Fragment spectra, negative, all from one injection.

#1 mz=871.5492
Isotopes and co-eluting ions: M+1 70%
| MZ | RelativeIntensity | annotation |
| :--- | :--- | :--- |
| 78.9579 | 223 |  |
| 94.0176 | 157 |  |
| 152.9958 | 196 | C3H6O5P- |
| 301.7843 | 941 |  |
| 327.2331 | 597 | C22H31O2- |
| 329.2481 | 265 | C22H33O2- |
| 331.2636 | 492 | C22H35O2- |
| 333.2786 | 1000 | C22H37O2- |
| 593.2183 | 190 |  |
Annotation: Fragments are those of a phosphatidylglycerol (or its isomer BMP). Mass fits PG 44:9, C50H81O10P, as [M-H]-. It comes off at 4.3 min. Energy setting: 40.

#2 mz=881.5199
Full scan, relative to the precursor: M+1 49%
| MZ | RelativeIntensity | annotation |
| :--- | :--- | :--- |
| 78.9578 | 768 |  |
| 96.9686 | 164 | H2O4P- |
| 97.0636 | 43 |  |
| 135.9279 | 51 |  |
| 152.9953 | 129 | C3H6O5P- |
| 240.2742 | 43 |  |
| 241.0110 | 253 | C6H10O8P- |
| 255.2325 | 448 | C16H31O2- |
| 266.2243 | 48 |  |
| 295.2143 | 50 |  |
| 301.7702 | 123 |  |
| 301.8112 | 157 |  |
| 327.2319 | 137 | C22H31O2- |
| 391.2227 | 102 |  |
| 553.2793 | 68 |  |
| 580.0455 | 51 |  |
| 881.5191 | 1000 | C47H78O13P- (precursor) |
Annotation: Head-group and chain ions give phosphatidylinositol: PI 16:0_22:6, C47H79O13P, [M-H]-. It comes off at 4.2 min. Energy setting: 40.

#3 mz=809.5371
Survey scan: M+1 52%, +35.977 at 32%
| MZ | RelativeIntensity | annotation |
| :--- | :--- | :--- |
| 59.0129 | 69 | C2H3O2- |
| 78.9577 | 321 |  |
| 152.9947 | 249 | C3H6O5P- |
| 178.8704 | 44 |  |
| 269.2501 | 38 |  |
| 281.2483 | 1000 | C18H33O2- |
| 282.2532 | 122 |  |
| 301.7628 | 64 |  |
| 301.8045 | 138 |  |
| 317.2481 | 520 | C21H33O2- |
| 417.2402 | 106 | C21H38O6P- |
| 418.2466 | 72 |  |
| 500.5038 | 43 |  |
| 500.5877 | 36 |  |
| 722.4862 | 154 | C41H71O8P-• |
| 726.1446 | 41 |  |
| 809.5388 | 208 | C45H78O10P- (precursor) |
Annotation: PG 18:1_21:4, C45H79O10P, [M-H]-; phosphatidylglycerol (or its isomer BMP) by its class-specific fragments. Chain lengths come from the fragments; sn-positions and double-bond positions are open. It comes off at 4.5 min. Energy setting: 40.

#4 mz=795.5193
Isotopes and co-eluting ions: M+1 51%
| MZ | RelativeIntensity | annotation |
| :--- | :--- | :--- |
| 59.0128 | 43 | C2H3O2- |
| 78.9580 | 56 | O3P- |
| 152.9946 | 78 |  |
| 253.2173 | 47 | C16H29O2- |
| 259.2437 | 54 | C19H31- |
| 279.2328 | 176 | C18H31O2- |
| 281.2484 | 1000 | C18H33O2- |
| 301.7931 | 70 |  |
| 303.2329 | 731 | C20H31O2- |
| 305.2480 | 144 | C20H33O2- |
| 331.2661 | 36 |  |
| 795.5186 | 342 | C44H76O10P- (precursor) |
Annotation: PG 18:1_20:4, C44H77O10P, [M-H]-; phosphatidylglycerol (or its isomer BMP) by its class-specific fragments. Chain lengths come from the fragments; sn-positions and double-bond positions are open. It comes off at 4.2 min. Energy setting: 40.

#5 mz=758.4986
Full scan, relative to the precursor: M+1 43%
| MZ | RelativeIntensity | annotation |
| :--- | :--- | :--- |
| 78.9578 | 939 |  |
| 96.9683 | 100 |  |
| 152.9948 | 672 | C3H6O5P- |
| 251.2049 | 31 |  |
| 253.2170 | 379 | C16H29O2- |
| 255.2332 | 170 | C16H31O2- |
| 279.2336 | 67 | C18H31O2- |
| 281.2485 | 1000 | C18H33O2- |
| 283.2648 | 53 | C18H35O2- |
| 301.7787 | 35 |  |
| 389.2115 | 94 | C26H29O3- |
| 391.2233 | 95 |  |
| 417.2407 | 500 | C21H38O6P- |
| 417.2996 | 36 |  |
| 419.2593 | 31 |  |
| 435.2512 | 154 | C21H40O7P- |
| 671.4660 | 841 | C37H68O8P- loss of C3H5NO2 |
| 758.4984 | 147 | C40H73NO10P- (precursor) |
Annotation: Head-group and chain ions give phosphatidylserine: PS 16:1_18:1, C40H74NO10P, [M-H]-. It comes off at 4.5 min. Energy setting: 40.

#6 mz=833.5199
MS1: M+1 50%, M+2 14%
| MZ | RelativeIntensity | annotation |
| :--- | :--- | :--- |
| 78.9578 | 742 |  |
| 96.9685 | 182 |  |
| 152.9950 | 186 | C3H6O5P- |
| 185.2048 | 24 |  |
| 223.0005 | 63 | C6H8O7P- |
| 241.0117 | 353 | C6H10O8P- |
| 253.2172 | 620 | C16H29O2- |
| 281.2483 | 587 | C18H33O2- |
| 301.7863 | 105 |  |
| 380.7660 | 25 |  |
| 417.2412 | 85 | C21H38O6P- |
| 579.2907 | 34 |  |
| 677.9670 | 24 |  |
| 833.5184 | 1000 | C43H78O13P- (precursor) |
Annotation: Fragments are those of a phosphatidylinositol. Mass fits PI 16:1_18:1, C43H79O13P, as [M-H]-. It comes off at 4.3 min. Energy setting: 40.

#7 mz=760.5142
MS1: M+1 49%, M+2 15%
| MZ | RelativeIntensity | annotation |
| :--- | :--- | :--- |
| 59.0124 | 336 |  |
| 61.9871 | 50 |  |
| 78.9578 | 133 |  |
| 83.0893 | 37 |  |
| 112.9007 | 41 |  |
| 140.8693 | 36 |  |
| 168.0421 | 65 | C4H11NO4P- |
| 224.0677 | 56 |  |
| 225.1854 | 1000 | C14H25O2- |
| 227.2004 | 289 | C14H27O2- |
| 251.2008 | 231 | C16H27O2- |
| 253.2166 | 709 | C16H29O2- |
| 281.2481 | 90 | C18H33O2- |
| 301.7900 | 78 |  |
| 419.0827 | 37 |  |
| 686.4773 | 657 | C37H69NO8P- loss of C3H6O2 |
Annotation: phosphatidylcholine; PC 14:1_16:1; C38H72NO8P; [M+CH3COO]-. It comes off at 4.2 min. Energy setting: 40.

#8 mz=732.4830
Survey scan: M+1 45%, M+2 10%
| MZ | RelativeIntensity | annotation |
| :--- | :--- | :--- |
| 78.9579 | 699 |  |
| 96.9683 | 63 |  |
| 152.9947 | 628 | C3H6O5P- |
| 225.1857 | 43 | C14H25O2- |
| 253.2171 | 337 | C16H29O2- |
| 255.2327 | 1000 | C16H31O2- |
| 283.2639 | 151 | C18H35O2- |
| 389.2078 | 84 |  |
| 391.2252 | 372 | C19H36O6P- |
| 409.2349 | 93 | C19H38O7P- |
| 419.2590 | 54 |  |
| 645.4500 | 667 | C35H66O8P- loss of C3H5NO2 |
| 732.4811 | 126 | C38H71NO10P- (precursor) |
Annotation: Lipid: PS 16:0_16:1 (C38H72NO10P, [M-H]-). It comes off at 4.3 min. Energy setting: 40.

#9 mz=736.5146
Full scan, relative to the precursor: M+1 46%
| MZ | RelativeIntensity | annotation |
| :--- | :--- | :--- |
| 59.0125 | 179 |  |
| 78.9580 | 73 | O3P- |
| 199.1691 | 85 | C12H23O2- |
| 227.2012 | 1000 | C14H27O2- |
| 255.2337 | 87 |  |
| 662.4761 | 405 | C35H69NO8P- loss of C3H6O2 |
Annotation: Level 3: PC 14:0_14:0 | C36H72NO8P | [M+CH3COO]-. It comes off at 4.5 min. Energy setting: 40.

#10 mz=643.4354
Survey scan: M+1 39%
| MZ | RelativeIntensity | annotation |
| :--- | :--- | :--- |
| 77.9455 | 49 |  |
| 78.9578 | 550 |  |
| 152.9946 | 455 | C3H6O5P- |
| 253.2171 | 1000 | C16H29O2- |
| 301.8005 | 211 |  |
| 389.2104 | 360 | C19H34O6P- |
| 407.2223 | 137 |  |
| 434.7951 | 52 |  |
| 534.4851 | 50 |  |
| 643.4294 | 165 | C35H64O8P- (precursor) |
Annotation: Level 3: PA 16:1_16:1 | C35H65O8P | [M-H]-. It comes off at 4.2 min. Energy setting: 40.

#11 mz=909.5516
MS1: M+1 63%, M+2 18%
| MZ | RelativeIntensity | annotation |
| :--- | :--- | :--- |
| 78.9578 | 576 |  |
| 96.9681 | 104 |  |
| 99.0694 | 48 |  |
| 152.9955 | 110 | C3H6O5P- |
| 241.0119 | 285 | C6H10O8P- |
| 281.2485 | 342 | C18H33O2- |
| 301.7857 | 84 |  |
| 329.2490 | 82 | C22H33O2- |
| 403.4517 | 59 |  |
| 417.2426 | 87 | C28H33O3- |
| 579.2888 | 68 |  |
| 629.0547 | 49 |  |
| 633.5485 | 45 |  |
| 909.5524 | 1000 | C49H82O13P- (precursor) |
Annotation: [M-H]- of PI 18:1_22:5, C49H83O13P (rule-based lipid annotation). It comes off at 4.6 min. Energy setting: 40.

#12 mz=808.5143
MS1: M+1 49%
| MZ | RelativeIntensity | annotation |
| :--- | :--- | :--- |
| 78.9577 | 827 |  |
| 96.9684 | 77 |  |
| 152.9949 | 637 | C3H6O5P- |
| 168.0060 | 39 |  |
| 174.9834 | 34 |  |
| 277.1860 | 38 |  |
| 281.2484 | 1000 | C18H33O2- |
| 301.8114 | 91 |  |
| 303.2335 | 115 | C20H31O2- |
| 384.1599 | 34 |  |
| 417.2414 | 427 | C21H38O6P- |
| 435.2505 | 115 | C21H40O7P- |
| 438.9508 | 39 |  |
| 439.2268 | 73 | C30H31O3- |
| 721.4861 | 423 |  |
| 742.2486 | 39 |  |
| 808.5110 | 53 | C44H75NO10P- (precursor) |
Annotation: [M-H]- of PS 38:5, C44H76NO10P. It comes off at 4.4 min. Energy setting: 40.

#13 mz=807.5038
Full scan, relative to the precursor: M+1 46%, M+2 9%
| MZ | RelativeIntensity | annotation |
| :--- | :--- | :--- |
| 65.8874 | 31 |  |
| 78.9578 | 784 |  |
| 96.9686 | 156 | H2O4P- |
| 152.9949 | 260 | C3H6O5P- |
| 223.0007 | 75 | C6H8O7P- |
| 225.1855 | 230 | C14H25O2- |
| 241.0115 | 420 | C6H10O8P- |
| 253.2170 | 443 | C16H29O2- |
| 255.2330 | 421 | C16H31O2- |
| 283.2643 | 256 | C18H35O2- |
| 301.7775 | 132 |  |
| 301.8191 | 65 |  |
| 391.2233 | 30 |  |
| 419.2501 | 32 |  |
| 553.2770 | 42 | C25H46O11P- |
| 659.8106 | 31 |  |
| 807.5032 | 1000 | C41H76O13P- (precursor) |
Annotation: phosphatidylinositol; PI 32:1; C41H77O13P; [M-H]-. It comes off at 4.3 min. Energy setting: 40.

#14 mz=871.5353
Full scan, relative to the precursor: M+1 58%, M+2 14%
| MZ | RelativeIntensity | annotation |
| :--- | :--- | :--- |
| 78.9578 | 837 |  |
| 96.9686 | 168 | H2O4P- |
| 152.9950 | 197 | C3H6O5P- |
| 185.9861 | 42 |  |
| 223.0017 | 109 | C6H8O7P- |
| 241.0121 | 315 | C6H10O8P- |
| 267.2332 | 84 | C17H31O2- |
| 281.2482 | 437 | C18H33O2- |
| 291.2328 | 233 | C19H31O2- |
| 301.7925 | 268 |  |
| 329.2487 | 48 | C22H33O2- |
| 331.2636 | 62 | C22H35O2- |
| 379.3804 | 40 |  |
| 417.2401 | 61 | C21H38O6P- |
| 538.5908 | 42 |  |
| 579.2934 | 41 | C27H48O11P- |
| 601.9725 | 47 |  |
| 871.5357 | 1000 | C46H80O13P- (precursor) |
Annotation: phosphatidylinositol; PI 18:1_19:3; C46H81O13P; [M-H]-. It comes off at 4.5 min. Energy setting: 40.

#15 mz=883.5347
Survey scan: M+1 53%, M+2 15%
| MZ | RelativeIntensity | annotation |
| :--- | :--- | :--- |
| 78.9577 | 575 |  |
| 96.9682 | 120 |  |
| 152.9946 | 136 |  |
| 155.9709 | 18 |  |
| 223.0005 | 53 | C6H8O7P- |
| 240.9843 | 23 |  |
| 241.0114 | 245 | C6H10O8P- |
| 259.0240 | 19 |  |
| 281.2481 | 393 | C18H33O2- |
| 301.8074 | 60 |  |
| 303.2332 | 157 | C20H31O2- |
| 315.0439 | 18 |  |
| 417.2403 | 82 | C21H38O6P- |
| 574.6475 | 18 |  |
| 579.2942 | 87 | C27H48O11P- |
| 821.7686 | 19 |  |
| 883.5338 | 1000 | C47H80O13P- (precursor) |
Annotation: Fragments are those of a phosphatidylinositol. Mass fits PI 18:1_20:4, C47H81O13P, as [M-H]-. It comes off at 4.4 min. Energy setting: 40.

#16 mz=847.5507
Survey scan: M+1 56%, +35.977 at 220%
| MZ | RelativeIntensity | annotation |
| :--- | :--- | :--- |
| 59.0126 | 42 |  |
| 78.9581 | 85 | O3P- |
| 152.9949 | 88 | C3H6O5P- |
| 283.2445 | 103 |  |
| 285.2588 | 34 |  |
| 301.7701 | 47 |  |
| 301.8120 | 42 |  |
| 305.2479 | 42 | C20H33O2- |
| 307.2646 | 245 | C20H35O2- |
| 309.2798 | 1000 | C20H37O2- |
| 327.2329 | 476 | C22H31O2- |
| 329.2486 | 137 | C22H33O2- |
| 331.2662 | 31 |  |
| 847.5500 | 344 | C48H80O10P- (precursor) |
Annotation: phosphatidylglycerol (or its isomer BMP); PG 20:1_22:6; C48H81O10P; [M-H]-. It comes off at 4.5 min. Energy setting: 40.

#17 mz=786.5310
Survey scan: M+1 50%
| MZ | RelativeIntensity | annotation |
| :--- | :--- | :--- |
| 59.0126 | 480 |  |
| 78.9580 | 317 | O3P- |
| 168.0426 | 95 | C4H11NO4P- |
| 225.1861 | 98 | C14H25O2- |
| 227.2015 | 105 | C14H27O2- |
| 251.2012 | 1000 | C16H27O2- |
| 253.2167 | 863 | C16H29O2- |
| 277.2179 | 222 | C18H29O2- |
| 279.2325 | 146 | C18H31O2- |
| 293.2513 | 113 |  |
| 296.2682 | 131 |  |
| 301.7716 | 89 |  |
| 301.8074 | 89 |  |
| 310.7924 | 84 |  |
| 405.3747 | 81 |  |
| 712.4911 | 730 | C39H71NO8P- loss of C3H6O2 |
Annotation: Head-group and chain ions give phosphatidylcholine: PC 16:1_16:2, C40H74NO8P, [M+CH3COO]-. It comes off at 4.4 min. Energy setting: 40.

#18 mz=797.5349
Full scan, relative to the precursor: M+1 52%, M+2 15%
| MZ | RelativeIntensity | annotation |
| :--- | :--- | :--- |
| 78.9577 | 65 |  |
| 152.9949 | 61 | C3H6O5P- |
| 279.2333 | 213 | C18H31O2- |
| 281.2484 | 1000 | C18H33O2- |
| 301.7787 | 45 |  |
| 305.2485 | 747 | C20H33O2- |
| 307.2639 | 203 | C20H35O2- |
| 797.5332 | 309 | C44H78O10P- (precursor) |
Annotation: Head-group and chain ions give phosphatidylglycerol (or its isomer BMP): PG 18:1_20:3, C44H79O10P, [M-H]-. It comes off at 4.4 min. Energy setting: 40.

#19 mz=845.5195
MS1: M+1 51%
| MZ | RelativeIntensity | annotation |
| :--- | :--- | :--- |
| 78.9579 | 878 |  |
| 91.8747 | 77 |  |
| 96.9685 | 192 | H2O4P- |
| 152.9949 | 272 | C3H6O5P- |
| 153.9713 | 75 |  |
| 225.2836 | 83 |  |
| 241.0116 | 339 | C6H10O8P- |
| 255.2323 | 688 | C16H31O2- |
| 269.2491 | 105 | C17H33O2- |
| 277.2176 | 109 | C18H29O2- |
| 291.2321 | 377 | C19H31O2- |
| 301.7735 | 266 |  |
| 301.8180 | 168 |  |
| 547.0231 | 88 |  |
| 553.2808 | 137 |  |
| 757.9391 | 87 |  |
| 797.9754 | 84 |  |
| 845.5165 | 1000 | C44H78O13P- (precursor) |
Annotation: phosphatidylinositol; PI 16:0_19:3; C44H79O13P; [M-H]-. It comes off at 4.4 min. Energy setting: 40.

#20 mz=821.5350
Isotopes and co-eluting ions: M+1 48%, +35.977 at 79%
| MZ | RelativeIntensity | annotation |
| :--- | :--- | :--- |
| 59.0126 | 41 |  |
| 78.9578 | 59 |  |
| 152.9941 | 60 |  |
| 281.2483 | 1000 | C18H33O2- |
| 285.2586 | 99 | C21H33- |
| 301.7885 | 34 |  |
| 303.2325 | 42 | C20H31O2- |
| 307.2638 | 61 | C20H35O2- |
| 329.2483 | 589 | C22H33O2- |
| 821.5351 | 230 | C46H78O10P- (precursor) |
Annotation: Ion C46H78O10P-, likely [M-H]- of C46H79O10P; structure open. It comes off at 4.3 min. Energy setting: 40.

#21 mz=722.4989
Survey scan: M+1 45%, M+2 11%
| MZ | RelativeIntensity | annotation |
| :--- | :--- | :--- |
| 78.9578 | 60 |  |
| 199.1694 | 49 | C12H23O2- |
| 227.2010 | 1000 | C14H27O2- |
| 255.2329 | 55 | C16H31O2- |
| 452.2787 | 32 |  |
| 662.4768 | 359 | C35H69NO8P- loss of C2H4O2 |
Annotation: Level 3: PC 14:0_14:0 | C36H72NO8P | [M+HCOO]-. It comes off at 4.5 min. Energy setting: 40.

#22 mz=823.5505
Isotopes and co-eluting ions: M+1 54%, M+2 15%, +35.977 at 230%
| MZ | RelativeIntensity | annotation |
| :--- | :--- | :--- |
| 78.9577 | 156 |  |
| 152.9950 | 139 | C3H6O5P- |
| 279.2337 | 61 |  |
| 281.2483 | 1000 | C18H33O2- |
| 284.2670 | 37 |  |
| 301.7732 | 55 |  |
| 305.2487 | 608 | C20H33O2- |
| 307.2644 | 798 | C20H35O2- |
| 331.2639 | 685 | C22H35O2- |
| 333.2811 | 70 |  |
| 397.9539 | 30 |  |
| 435.9198 | 32 |  |
| 526.2656 | 35 |  |
| 552.0561 | 34 |  |
| 823.5486 | 470 | C46H80O10P- (precursor) |
Annotation: Lipid: PG 40:5 (C46H81O10P, [M-H]-). It comes off at 4.5 min. Energy setting: 40.

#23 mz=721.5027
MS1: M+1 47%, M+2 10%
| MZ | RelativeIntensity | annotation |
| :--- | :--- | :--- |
| 78.9577 | 301 |  |
| 168.0418 | 49 |  |
| 227.2016 | 31 |  |
| 255.2325 | 1000 | C16H31O2- |
| 301.8021 | 50 |  |
| 661.5186 | 152 |  |
| 721.5036 | 223 | C38H74O10P- (precursor) |
Annotation: Level 3: PG 16:0_16:0 | C38H75O10P | [M-H]-. It comes off at 4.4 min. Energy setting: 40.

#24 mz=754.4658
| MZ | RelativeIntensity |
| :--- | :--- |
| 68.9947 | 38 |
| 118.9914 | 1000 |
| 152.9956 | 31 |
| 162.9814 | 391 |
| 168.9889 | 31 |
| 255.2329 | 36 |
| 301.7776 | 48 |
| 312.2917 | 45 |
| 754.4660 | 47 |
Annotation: The ion is C38H70NNaO10P-. This ion alone may not settle the call. It comes off at 4.4 min. Energy setting: 40.

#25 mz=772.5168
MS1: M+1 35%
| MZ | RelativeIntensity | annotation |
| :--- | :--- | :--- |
| 78.9578 | 628 |  |
| 152.9952 | 490 | C3H6O5P- |
| 227.2019 | 224 | C14H27O2- |
| 251.2004 | 527 | C16H27O2- |
| 253.2171 | 1000 | C16H29O2- |
| 255.2332 | 397 | C16H31O2- |
| 256.2366 | 149 |  |
| 277.2182 | 398 |  |
| 279.2311 | 156 |  |
| 281.2499 | 822 |  |
| 282.2500 | 197 |  |
| 301.8031 | 509 |  |
| 305.2516 | 171 |  |
| 306.2523 | 181 |  |
| 417.2393 | 175 |  |
| 671.4675 | 562 | C40H66NO5P-• |
| 712.4955 | 600 |  |
| 772.5201 | 360 | C41H75NO10P- (precursor) |
Annotation: Lipid: PC 32:3 (C40H74NO8P, [M+HCOO]-). It comes off at 4.5 min. Energy setting: 40.

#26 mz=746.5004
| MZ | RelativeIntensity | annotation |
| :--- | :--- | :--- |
| 78.9579 | 1000 |  |
| 152.9947 | 246 | C3H6O5P- |
| 168.0424 | 161 | C4H11NO4P- |
| 227.2014 | 49 | C14H27O2- |
| 253.2180 | 111 |  |
| 255.2328 | 169 | C16H31O2- |
| 267.2337 | 59 |  |
| 269.2490 | 226 | C17H33O2- |
| 281.2487 | 45 | C18H33O2- |
| 282.2522 | 42 |  |
| 301.7736 | 51 |  |
| 301.8128 | 49 |  |
| 391.2251 | 56 | C19H36O6P- |
| 405.2416 | 95 | C20H38O6P- |
| 423.2519 | 41 | C20H40O7P- |
| 659.4666 | 260 | C36H68O8P- loss of C3H5NO2 |
| 686.5325 | 460 |  |
| 746.5009 | 126 | C39H73NO10P- (precursor) |
Annotation: [M-H]- of PS 33:1, C39H74NO10P (rule-based lipid annotation). Sum composition; the individual chains are not resolved. It comes off at 4.6 min. Energy setting: 40.

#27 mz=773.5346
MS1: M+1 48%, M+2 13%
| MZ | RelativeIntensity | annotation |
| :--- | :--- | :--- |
| 281.2483 | 1000 | C18H33O2- |
| 773.5333 | 144 | C42H78O10P- (precursor) |
Annotation: Lipid: PG 18:1_18:1 (C42H79O10P, [M-H]-). Double-bond positions are not determined. It comes off at 4.6 min. Energy setting: 40.

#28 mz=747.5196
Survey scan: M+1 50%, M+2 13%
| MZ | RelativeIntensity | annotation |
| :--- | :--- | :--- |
| 78.9578 | 155 |  |
| 152.9944 | 71 |  |
| 253.2166 | 61 | C16H29O2- |
| 255.2327 | 974 | C16H31O2- |
| 255.2636 | 35 |  |
| 281.2484 | 1000 | C18H33O2- |
| 283.2639 | 34 |  |
| 301.7929 | 85 |  |
| 687.5323 | 49 |  |
| 747.5161 | 400 | C40H76O10P- (precursor) |
Annotation: Fragments are those of a phosphatidylglycerol (or its isomer BMP). Mass fits PG 16:0_18:1, C40H77O10P, as [M-H]-. Double-bond positions are not determined. It comes off at 4.5 min. Energy setting: 40.

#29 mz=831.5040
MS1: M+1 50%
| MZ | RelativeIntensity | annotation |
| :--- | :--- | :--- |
| 59.0127 | 38 |  |
| 61.9868 | 26 |  |
| 78.9578 | 810 |  |
| 96.9685 | 237 |  |
| 152.9947 | 249 | C3H6O5P- |
| 223.0012 | 99 | C6H8O7P- |
| 227.2019 | 28 |  |
| 241.0114 | 388 | C6H10O8P- |
| 253.2178 | 92 | C16H29O2- |
| 255.2329 | 562 | C16H31O2- |
| 259.0227 | 42 | C6H12O9P- |
| 277.2170 | 338 | C18H29O2- |
| 279.2339 | 75 |  |
| 301.7884 | 109 |  |
| 305.2480 | 37 | C20H33O2- |
| 391.2261 | 98 | C19H36O6P- |
| 553.2819 | 76 |  |
| 831.5035 | 1000 | C43H76O13P- (precursor) |
Annotation: [M-H]- of PI 16:0_18:3, C43H77O13P (rule-based lipid annotation). It comes off at 4.2 min. Energy setting: 40.

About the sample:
Source: Homo sapiens; Rickettsia parkeri
Acquired on: Thermo Q Exactive HF hybrid Orbitrap
This injection: material: A549 cells; time: 4 days; strain: A549; treatment: Rickettsia parkeri infection
Dataset: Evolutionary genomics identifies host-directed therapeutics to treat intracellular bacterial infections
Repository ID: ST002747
